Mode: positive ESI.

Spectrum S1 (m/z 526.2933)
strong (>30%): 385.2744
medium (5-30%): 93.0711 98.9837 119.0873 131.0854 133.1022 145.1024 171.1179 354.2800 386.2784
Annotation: The ion is C27H45NO7P+. Class: Glycerophospholipids. Estimated probability 1.00. tR 6.8 min.
Assigned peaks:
- 93.0711 C7H9+
- 98.9837 H4O4P+
- 131.0854 C10H11+
- 133.1022 C10H13+
- 145.1024 C11H13+
- 171.1179 C13H15+
- 354.2800 C24H36NO+ loss of C3H9O6P
- 385.2744 C25H37O3+ loss of C2H8NO4P

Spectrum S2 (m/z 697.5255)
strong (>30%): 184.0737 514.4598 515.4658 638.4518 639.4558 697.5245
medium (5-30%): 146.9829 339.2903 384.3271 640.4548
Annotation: C37H75N2NaO6P+; most likely C37H75N2O6P as [M+Na]+. No structure assigned. Class: Sphingolipids. Estimated probability 0.97. tR 9.9 min.
Assigned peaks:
- 146.9829 C2H5NaO4P+
- 514.4598 C32H61NNaO2+ loss of C5H14NO4P
- 638.4518 C34H66NNaO6P+ loss of C3H9N
- 697.5245 C37H75N2NaO6P+ precursor

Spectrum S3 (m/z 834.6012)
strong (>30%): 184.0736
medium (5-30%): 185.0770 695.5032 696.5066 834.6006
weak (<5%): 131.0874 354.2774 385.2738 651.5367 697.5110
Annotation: PC 40:6, C48H84NO8P, [M+H]+; phosphatidylcholine by its class-specific fragments. tR 10.0 min.
Assigned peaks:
- 695.5032 C40H72O7P+ loss of C8H13NO
- 834.6006 C48H85NO8P+ precursor

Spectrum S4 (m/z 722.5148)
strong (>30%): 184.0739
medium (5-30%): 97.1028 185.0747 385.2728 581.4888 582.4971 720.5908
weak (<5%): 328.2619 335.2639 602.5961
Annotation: The ion is C41H73NO7P+. Class: Glycerophospholipids. Estimated probability 0.99. tR 10.5 min.
Assigned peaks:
- 385.2728 C18H42O6P+

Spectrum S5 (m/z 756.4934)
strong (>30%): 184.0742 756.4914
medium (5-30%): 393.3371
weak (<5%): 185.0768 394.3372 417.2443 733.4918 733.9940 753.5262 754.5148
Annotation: Unassigned. tR 10.3 min.

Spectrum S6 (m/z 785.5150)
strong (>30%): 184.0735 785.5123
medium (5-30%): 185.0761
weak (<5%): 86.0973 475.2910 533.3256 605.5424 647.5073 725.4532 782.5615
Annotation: Not annotated. tR 10.4 min.

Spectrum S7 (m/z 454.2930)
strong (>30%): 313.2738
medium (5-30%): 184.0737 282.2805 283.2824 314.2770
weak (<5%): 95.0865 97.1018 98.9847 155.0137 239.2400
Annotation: The ion is C21H45NO7P+. Class: Glycerophospholipids. Estimated probability 1.00. tR 7.0 min.
Assigned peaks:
- 282.2805 C18H36NO+ loss of C3H9O6P
- 313.2738 C19H37O3+ loss of C2H8NO4P

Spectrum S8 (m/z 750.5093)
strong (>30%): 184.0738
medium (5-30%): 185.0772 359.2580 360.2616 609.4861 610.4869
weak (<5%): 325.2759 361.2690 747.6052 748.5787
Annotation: The ion is C42H73NO8P+. Class: Glycerophospholipids. Estimated probability 0.96. tR 10.3 min.
Assigned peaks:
- 359.2580 C23H35O3+

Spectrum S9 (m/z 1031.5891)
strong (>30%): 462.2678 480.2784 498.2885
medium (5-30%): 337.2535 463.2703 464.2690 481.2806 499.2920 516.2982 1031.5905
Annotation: The ion is C52H91N2O14S2+. Class: Steroids and steroid derivatives. Estimated probability 1.00. tR 4.9 min.
Assigned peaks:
- 462.2678 C26H40NO4S+
- 464.2690 C22H42NO7S+
- 1031.5905 C52H91N2O14S2+ precursor

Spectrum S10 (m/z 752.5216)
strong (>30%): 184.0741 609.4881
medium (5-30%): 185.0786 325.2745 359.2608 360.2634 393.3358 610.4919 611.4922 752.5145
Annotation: [M+H]+ of PC 34:5, C42H74NO8P (rule-based lipid annotation). Only the total of carbons and double bonds is known. tR 10.3 min.
Assigned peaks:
- 325.2745 C20H37O3+
- 359.2608 C23H35O3+

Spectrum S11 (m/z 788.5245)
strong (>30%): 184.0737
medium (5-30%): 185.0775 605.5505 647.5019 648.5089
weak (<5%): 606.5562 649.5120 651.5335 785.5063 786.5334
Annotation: The ion is C45H75NO8P+. Class: Glycerophospholipids. Estimated probability 0.92. tR 10.3 min.

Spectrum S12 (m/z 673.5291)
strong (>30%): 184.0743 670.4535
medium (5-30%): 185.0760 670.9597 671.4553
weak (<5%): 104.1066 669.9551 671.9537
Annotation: [M+H]+ of SM 32:2;O2, C37H73N2O6P (rule-based lipid annotation). tR 9.4 min.

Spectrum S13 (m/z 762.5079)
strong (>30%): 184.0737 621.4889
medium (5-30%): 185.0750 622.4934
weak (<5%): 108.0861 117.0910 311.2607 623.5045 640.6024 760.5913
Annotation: The ion is C43H73NO8P+. Class: Glycerophospholipids. Estimated probability 0.98. tR 10.2 min.
Assigned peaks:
- 621.4889 C41H65O4+ loss of C2H8NO4P

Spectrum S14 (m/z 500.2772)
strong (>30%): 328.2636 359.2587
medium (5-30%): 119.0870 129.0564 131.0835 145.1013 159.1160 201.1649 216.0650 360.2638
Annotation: The ion is C25H43NO7P+. Class: Glycerophospholipids. Estimated probability 1.00. tR 6.5 min.
Assigned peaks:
- 145.1013 C11H13+
- 201.1649 C15H21+
- 328.2636 C22H34NO+ loss of C3H9O6P
- 359.2587 C23H35O3+ loss of C2H8NO4P

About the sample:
Source given for the study: food metagenome
MS platform: maXis
Method: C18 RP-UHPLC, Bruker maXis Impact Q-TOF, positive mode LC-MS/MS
Extract: ethanol
Material: food and beverage
Study: Global Foodomics dataset 3500
